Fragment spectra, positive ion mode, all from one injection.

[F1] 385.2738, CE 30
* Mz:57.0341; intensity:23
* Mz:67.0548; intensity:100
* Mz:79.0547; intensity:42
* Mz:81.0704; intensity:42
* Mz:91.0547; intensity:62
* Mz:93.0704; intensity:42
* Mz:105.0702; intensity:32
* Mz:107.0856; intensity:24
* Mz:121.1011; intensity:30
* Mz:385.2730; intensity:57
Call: The ion is C25H37O3+. (p = 0.99).
Assigned peaks: 385.2730 = precursor; 121.1011 = C9H13+; 107.0856 = C8H11+; 105.0702 = C8H9+; 93.0704 = C7H9+; 91.0547 = C7H7+; 81.0704 = C6H9+; 79.0547 = C6H7+; 67.0548 = C5H7+; 57.0341 = C3H5O+

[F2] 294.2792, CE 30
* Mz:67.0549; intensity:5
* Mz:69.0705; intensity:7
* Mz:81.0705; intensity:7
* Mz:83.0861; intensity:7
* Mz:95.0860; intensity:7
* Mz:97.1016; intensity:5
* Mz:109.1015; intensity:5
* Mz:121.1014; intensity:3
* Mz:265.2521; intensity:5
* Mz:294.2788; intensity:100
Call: The ion is C19H36NO+. (p = 1.00).
Assigned peaks: 294.2788 = precursor; 121.1014 = C9H13+; 109.1015 = C8H13+; 97.1016 = C7H13+; 95.0860 = C7H11+; 83.0861 = C6H11+; 81.0705 = C6H9+; 69.0705 = C5H9+; 67.0549 = C5H7+

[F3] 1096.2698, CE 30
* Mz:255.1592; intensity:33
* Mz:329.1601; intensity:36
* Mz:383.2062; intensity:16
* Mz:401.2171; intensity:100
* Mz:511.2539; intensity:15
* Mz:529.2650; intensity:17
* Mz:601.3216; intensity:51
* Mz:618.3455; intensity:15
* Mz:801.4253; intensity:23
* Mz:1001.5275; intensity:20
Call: Not annotated.

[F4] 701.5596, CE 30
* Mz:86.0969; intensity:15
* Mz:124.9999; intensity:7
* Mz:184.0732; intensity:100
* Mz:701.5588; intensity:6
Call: Level 3: SM 34:2;O2 | C39H77N2O6P | [M+H]+.
Assigned peaks: 701.5588 = precursor; 184.0732 = C5H15NO4P+; 124.9999 = C2H6O4P+; 86.0969 = C5H12N+

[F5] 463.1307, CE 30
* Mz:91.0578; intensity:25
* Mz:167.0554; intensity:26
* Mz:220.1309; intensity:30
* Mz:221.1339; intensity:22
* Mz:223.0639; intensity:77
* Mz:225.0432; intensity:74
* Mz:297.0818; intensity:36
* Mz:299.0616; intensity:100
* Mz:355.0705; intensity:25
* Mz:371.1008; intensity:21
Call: The ion is C23H22F3N2O3S+. (p = 0.92).
Assigned peaks: 371.1008 = C20H14F3N2O2+ (C3H8OS lost); 355.0705 = C19H10F3N2O2+; 299.0616 = C16H13NO3S+•; 91.0578 = C4H11S+

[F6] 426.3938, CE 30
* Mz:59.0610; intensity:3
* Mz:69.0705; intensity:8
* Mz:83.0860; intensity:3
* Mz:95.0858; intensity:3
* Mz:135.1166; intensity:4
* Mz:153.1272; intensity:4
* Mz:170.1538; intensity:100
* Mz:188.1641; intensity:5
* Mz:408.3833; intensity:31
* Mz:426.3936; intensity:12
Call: C26H52NO3+; most likely C26H51NO3 as [M+H]+. No structure assigned. Class: Fatty Acyls. (p = 0.98).
Assigned peaks: 426.3936 = precursor; 170.1538 = C10H20NO+; 153.1272 = C10H17O+; 135.1166 = C10H15+; 69.0705 = C5H9+
Candidates for C26H51NO3 [M+H]+, with the chance of each: CCCCCCCCCCCCCCCC(=O)NCCCCCCCCCC(=O)O (in silico) (0.15); not listed (0.85)

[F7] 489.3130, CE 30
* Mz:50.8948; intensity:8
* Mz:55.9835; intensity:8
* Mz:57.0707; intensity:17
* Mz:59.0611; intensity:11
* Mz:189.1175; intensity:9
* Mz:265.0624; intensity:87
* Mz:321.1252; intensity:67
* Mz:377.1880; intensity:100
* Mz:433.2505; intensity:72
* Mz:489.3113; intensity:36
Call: C29H46O4P+; most likely C29H45O4P as [M+H]+. No structure assigned. Class: Organic phosphoric acids and derivatives. (p = 0.94).
Assigned peaks: 489.3113 = precursor; 377.1880 = C21H30O4P+; 321.1252 = C17H22O4P+; 265.0624 = C13H14O4P+; 57.0707 = C4H9+
Candidates for C29H45O4P [M+H]+, with the chance of each: bis(2,4-ditert-butylphenyl) methyl phosphate, COP(=O)(Oc1ccc(C(C)(C)C)cc1C(C)(C)C)Oc1ccc(C(C)(C)C)cc1C(C)(C)C (0.30); Cc1cc(C(C)(C)C)c(OP(=O)(O)Oc2ccc(C(C)(C)C)cc2C(C)(C)C)c(C(C)(C)C)c1 (in silico) (0.08); not listed (0.62)

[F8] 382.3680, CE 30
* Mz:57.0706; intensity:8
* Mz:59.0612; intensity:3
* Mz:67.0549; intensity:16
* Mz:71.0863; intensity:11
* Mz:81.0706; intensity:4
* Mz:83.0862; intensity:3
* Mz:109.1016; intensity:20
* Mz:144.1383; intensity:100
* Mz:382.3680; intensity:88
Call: The ion is C24H48NO2+. (p = 1.00).
Assigned peaks: 382.3680 = precursor; 144.1383 = C8H18NO+; 109.1016 = C8H13+; 81.0706 = C6H9+; 71.0863 = C5H11+; 67.0549 = C5H7+; 57.0706 = C4H9+
Candidates for C24H47NO2 [M+H]+, with the chance of each: N-(8-oxooctyl)hexadecanamide, CCCCCCCCCCCCCCCC(=O)NCCCCCCCC=O (0.30); not listed (0.70)

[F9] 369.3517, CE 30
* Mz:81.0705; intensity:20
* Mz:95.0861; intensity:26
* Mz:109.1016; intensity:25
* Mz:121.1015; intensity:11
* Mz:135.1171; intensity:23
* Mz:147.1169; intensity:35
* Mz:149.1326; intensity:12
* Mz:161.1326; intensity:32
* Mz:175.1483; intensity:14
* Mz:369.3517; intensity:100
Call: The ion is C27H45+. (p = 1.00).
Assigned peaks: 369.3517 = precursor; 175.1483 = C13H19+; 161.1326 = C12H17+; 149.1326 = C11H17+; 147.1169 = C11H15+; 135.1171 = C10H15+; 121.1015 = C9H13+; 109.1016 = C8H13+; 95.0861 = C7H11+; 81.0705 = C6H9+
Candidates, with the chance of each: Cholestan-3-One, CC(C)CCCC(C)C1CCC2C3CCC4CC(=O)CCC4(C)C3CCC12C as [M+H-H2O]+ (0.18); 5-beta-cholestan-3-beta,6-beta-diol, CC(C)CCCC(C)C1CCC2C3CC(O)C4CC(O)CCC4(C)C3CCC12C as [M+H-2H2O]+ (0.07); 5beta-cholestane-3alpha,7alpha-diol, CC(C)CCCC(C)C1CCC2C3C(O)CC4CC(O)CCC4(C)C3CCC12C as [M+H-2H2O]+ (0.06); 5alpha-Hydroxycholesterol, CC(C)CCCC(C)C1CCC2C3CCC4(O)CC(O)CCC4(C)C3CCC12C as [M+H-2H2O]+ (0.06); CC(C)CCCC(C)C1CCC2C3CCC4CC(O)CC(O)C4(C)C3CCC12C as [M+H-2H2O]+ (0.05); not listed (0.58)

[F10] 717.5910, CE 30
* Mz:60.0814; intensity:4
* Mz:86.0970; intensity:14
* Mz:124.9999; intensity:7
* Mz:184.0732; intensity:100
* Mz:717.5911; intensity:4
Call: Lipid: SM 35:1;O2 (C40H81N2O6P, [M+H]+). Only the total of carbons and double bonds is known.
Assigned peaks: 717.5911 = precursor; 184.0732 = C5H15NO4P+; 124.9999 = C2H6O4P+; 86.0970 = C5H12N+

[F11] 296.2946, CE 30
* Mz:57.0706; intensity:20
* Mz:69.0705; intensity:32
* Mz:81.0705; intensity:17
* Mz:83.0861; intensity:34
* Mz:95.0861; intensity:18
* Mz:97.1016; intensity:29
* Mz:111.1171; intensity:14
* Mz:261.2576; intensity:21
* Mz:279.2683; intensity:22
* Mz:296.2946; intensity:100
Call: The ion is C19H38NO+. Class: Fatty Acyls. (p = 1.00).
Assigned peaks: 296.2946 = precursor; 279.2683 = C19H35O+ (NH3 lost); 111.1171 = C8H15+; 97.1016 = C7H13+; 95.0861 = C7H11+; 83.0861 = C6H11+; 81.0705 = C6H9+; 69.0705 = C5H9+; 57.0706 = C4H9+

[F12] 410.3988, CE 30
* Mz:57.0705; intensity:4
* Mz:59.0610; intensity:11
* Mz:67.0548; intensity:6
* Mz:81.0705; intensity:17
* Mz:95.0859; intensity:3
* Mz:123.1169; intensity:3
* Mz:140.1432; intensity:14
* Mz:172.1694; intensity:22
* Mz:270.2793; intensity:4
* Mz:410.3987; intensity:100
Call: The ion is C26H52NO2+. (p = 0.92).
Assigned peaks: 410.3987 = precursor; 270.2793 = C17H36NO+; 172.1694 = C10H22NO+; 140.1432 = C9H18N+; 123.1169 = C9H15+; 95.0859 = C7H11+; 81.0705 = C6H9+; 67.0548 = C5H7+; 57.0705 = C4H9+

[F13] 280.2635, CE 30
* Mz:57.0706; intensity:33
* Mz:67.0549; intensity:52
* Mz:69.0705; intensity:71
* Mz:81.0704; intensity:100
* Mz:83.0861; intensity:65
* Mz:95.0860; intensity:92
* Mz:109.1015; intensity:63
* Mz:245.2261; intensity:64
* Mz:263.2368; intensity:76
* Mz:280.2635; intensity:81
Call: The ion is C18H34NO+. (p = 1.00).
Assigned peaks: 280.2635 = precursor; 109.1015 = C8H13+; 95.0860 = C7H11+; 83.0861 = C6H11+; 81.0704 = C6H9+; 69.0705 = C5H9+; 67.0549 = C5H7+; 57.0706 = C4H9+

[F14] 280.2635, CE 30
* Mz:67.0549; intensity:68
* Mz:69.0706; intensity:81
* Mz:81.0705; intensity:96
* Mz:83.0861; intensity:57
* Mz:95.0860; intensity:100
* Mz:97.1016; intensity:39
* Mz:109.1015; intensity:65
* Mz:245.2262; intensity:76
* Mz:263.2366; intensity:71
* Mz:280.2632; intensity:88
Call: The ion is C18H34NO+. (p = 1.00).
Assigned peaks: 280.2632 = precursor; 109.1015 = C8H13+; 97.1016 = C7H13+; 95.0860 = C7H11+; 83.0861 = C6H11+; 81.0705 = C6H9+; 69.0706 = C5H9+; 67.0549 = C5H7+

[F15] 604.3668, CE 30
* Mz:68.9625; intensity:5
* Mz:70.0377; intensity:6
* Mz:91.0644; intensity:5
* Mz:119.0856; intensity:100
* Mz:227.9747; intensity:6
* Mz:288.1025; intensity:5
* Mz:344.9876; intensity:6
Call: No confident match or formula.

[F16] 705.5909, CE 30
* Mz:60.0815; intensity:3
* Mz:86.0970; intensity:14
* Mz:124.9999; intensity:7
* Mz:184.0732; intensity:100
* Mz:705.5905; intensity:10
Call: [M+H]+ of SM 34:0;O2, C39H81N2O6P (rule-based lipid annotation).
Assigned peaks: 705.5905 = precursor; 184.0732 = C5H15NO4P+; 124.9999 = C2H6O4P+; 86.0970 = C5H12N+

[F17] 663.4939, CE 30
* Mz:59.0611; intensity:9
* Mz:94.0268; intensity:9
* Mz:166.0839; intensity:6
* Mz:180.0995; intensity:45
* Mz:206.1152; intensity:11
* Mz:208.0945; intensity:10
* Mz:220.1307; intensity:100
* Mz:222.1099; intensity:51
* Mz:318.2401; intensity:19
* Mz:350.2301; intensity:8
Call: No confident match or formula.

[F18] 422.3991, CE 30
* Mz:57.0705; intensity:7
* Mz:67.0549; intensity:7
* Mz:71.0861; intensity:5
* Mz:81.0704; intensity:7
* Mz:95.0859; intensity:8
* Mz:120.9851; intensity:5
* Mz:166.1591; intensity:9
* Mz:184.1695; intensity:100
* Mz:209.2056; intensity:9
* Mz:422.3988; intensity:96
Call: The ion is C27H52NO2+. (p = 0.99).
Assigned peaks: 422.3988 = precursor; 184.1695 = C11H22NO+; 166.1591 = C11H20N+; 95.0859 = C7H11+; 81.0704 = C6H9+; 71.0861 = C5H11+; 67.0549 = C5H7+; 57.0705 = C4H9+

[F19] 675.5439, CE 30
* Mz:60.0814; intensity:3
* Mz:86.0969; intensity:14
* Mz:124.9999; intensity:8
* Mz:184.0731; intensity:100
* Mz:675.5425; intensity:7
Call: sphingomyelin; SM 32:1;O2; C37H75N2O6P; [M+H]+.
Assigned peaks: 675.5425 = precursor; 184.0731 = C5H15NO4P+; 124.9999 = C2H6O4P+; 86.0969 = C5H12N+

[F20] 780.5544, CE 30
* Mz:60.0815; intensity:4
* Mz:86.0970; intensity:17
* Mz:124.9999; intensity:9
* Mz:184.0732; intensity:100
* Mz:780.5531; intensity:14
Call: [M+H]+ of PC 36:5, C44H78NO8P (rule-based lipid annotation).
Assigned peaks: 780.5531 = precursor; 184.0732 = C5H15NO4P+; 124.9999 = C2H6O4P+; 86.0970 = C5H12N+

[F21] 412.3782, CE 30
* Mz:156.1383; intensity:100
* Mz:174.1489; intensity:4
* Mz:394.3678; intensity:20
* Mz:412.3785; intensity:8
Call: C25H50NO3+; most likely C25H49NO3 as [M+H]+. No structure assigned. (p = 0.98).
Assigned peaks: 412.3785 = precursor; 174.1489 = C9H20NO2+; 156.1383 = C9H18NO+

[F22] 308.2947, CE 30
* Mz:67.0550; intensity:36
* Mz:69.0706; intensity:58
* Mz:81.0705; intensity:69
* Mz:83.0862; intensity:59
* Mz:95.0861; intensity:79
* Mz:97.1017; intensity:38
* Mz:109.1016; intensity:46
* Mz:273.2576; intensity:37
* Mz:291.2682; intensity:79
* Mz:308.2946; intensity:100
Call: The ion is C20H38NO+. (p = 1.00).
Assigned peaks: 308.2946 = precursor; 109.1016 = C8H13+; 97.1017 = C7H13+; 95.0861 = C7H11+; 83.0862 = C6H11+; 81.0705 = C6H9+; 69.0706 = C5H9+; 67.0550 = C5H7+

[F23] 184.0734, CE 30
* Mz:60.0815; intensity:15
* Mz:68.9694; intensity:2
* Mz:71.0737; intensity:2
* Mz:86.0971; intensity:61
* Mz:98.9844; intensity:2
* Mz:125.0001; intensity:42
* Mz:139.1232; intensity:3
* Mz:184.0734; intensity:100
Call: The ion is C5H15NO4P+. (p = 1.00).
Assigned peaks: 184.0734 = precursor; 125.0001 = C2H6O4P+ (C3H9N lost); 86.0971 = C5H12N+ (H3PO4 lost); 60.0815 = C3H10N+

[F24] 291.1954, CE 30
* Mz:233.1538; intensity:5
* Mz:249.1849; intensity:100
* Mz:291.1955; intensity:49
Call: The ion is C18H27O3+. (p = 1.00).
Assigned peaks: 291.1955 = precursor; 249.1849 = C16H25O2+ (C2H2O lost); 233.1538 = C15H21O2+ (C3H6O lost)

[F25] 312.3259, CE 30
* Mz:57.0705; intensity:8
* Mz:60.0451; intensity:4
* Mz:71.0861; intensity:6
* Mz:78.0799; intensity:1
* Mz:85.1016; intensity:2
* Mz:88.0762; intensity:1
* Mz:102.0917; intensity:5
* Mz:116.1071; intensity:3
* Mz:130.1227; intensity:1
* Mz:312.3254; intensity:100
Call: C20H42NO+; most likely C20H41NO as [M+H]+. No structure assigned. (p = 0.99).
Assigned peaks: 312.3254 = precursor; 130.1227 = C7H16NO+; 116.1071 = C6H14NO+; 102.0917 = C5H12NO+; 88.0762 = C4H10NO+; 85.1016 = C6H13+; 71.0861 = C5H11+; 60.0451 = C2H6NO+; 57.0705 = C4H9+
Candidates for C20H41NO [M+H]+, with the chance of each: 3,7,11,15-tetramethylhexadecanamide, CC(C)CCCC(C)CCCC(C)CCCC(C)CC(N)=O (0.18); not listed (0.82)

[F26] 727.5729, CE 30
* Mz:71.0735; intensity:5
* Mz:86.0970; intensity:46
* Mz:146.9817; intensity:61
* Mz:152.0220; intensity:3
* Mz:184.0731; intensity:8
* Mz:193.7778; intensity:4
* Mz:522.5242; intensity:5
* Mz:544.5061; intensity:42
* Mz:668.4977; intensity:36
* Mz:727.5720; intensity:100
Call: C39H81N2NaO6P+; most likely C39H81N2O6P as [M+Na]+. No structure assigned. (p = 0.90).
Assigned peaks: 727.5720 = precursor; 146.9817 = C2H5NaO4P+; 86.0970 = C5H12N+

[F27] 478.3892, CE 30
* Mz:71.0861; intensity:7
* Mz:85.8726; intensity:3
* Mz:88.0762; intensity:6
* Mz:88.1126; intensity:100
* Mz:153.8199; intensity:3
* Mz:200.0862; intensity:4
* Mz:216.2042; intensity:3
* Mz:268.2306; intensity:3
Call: The ion is C29H52NO4+. (p = 0.91).
Assigned peaks: 88.1126 = C5H14N+; 88.0762 = C4H10NO+; 71.0861 = C5H11+

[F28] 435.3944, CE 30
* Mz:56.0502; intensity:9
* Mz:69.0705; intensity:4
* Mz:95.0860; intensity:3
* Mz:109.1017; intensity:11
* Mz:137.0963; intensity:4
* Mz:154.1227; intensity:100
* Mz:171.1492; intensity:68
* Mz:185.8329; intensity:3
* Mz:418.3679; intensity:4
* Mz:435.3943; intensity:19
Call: The ion is C27H51N2O2+. (p = 1.00).
Assigned peaks: 435.3943 = precursor; 171.1492 = C9H19N2O+; 154.1227 = C9H16NO+; 109.1017 = C8H13+; 69.0705 = C5H9+; 56.0502 = C3H6N+

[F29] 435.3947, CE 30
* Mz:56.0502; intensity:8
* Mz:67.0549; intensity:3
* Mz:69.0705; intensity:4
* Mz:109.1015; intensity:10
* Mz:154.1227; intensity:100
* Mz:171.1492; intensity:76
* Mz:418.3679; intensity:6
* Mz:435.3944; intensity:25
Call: The ion is C27H51N2O2+. (p = 1.00).
Assigned peaks: 435.3944 = precursor; 171.1492 = C9H19N2O+; 154.1227 = C9H16NO+; 109.1015 = C8H13+; 69.0705 = C5H9+; 56.0502 = C3H6N+

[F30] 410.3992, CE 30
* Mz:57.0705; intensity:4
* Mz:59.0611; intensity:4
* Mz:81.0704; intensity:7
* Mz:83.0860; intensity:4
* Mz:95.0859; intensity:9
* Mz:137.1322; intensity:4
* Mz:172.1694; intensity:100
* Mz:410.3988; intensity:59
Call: The ion is C26H52NO2+. (p = 0.92).
Assigned peaks: 410.3988 = precursor; 172.1694 = C10H22NO+; 95.0859 = C7H11+; 83.0860 = C6H11+; 81.0704 = C6H9+
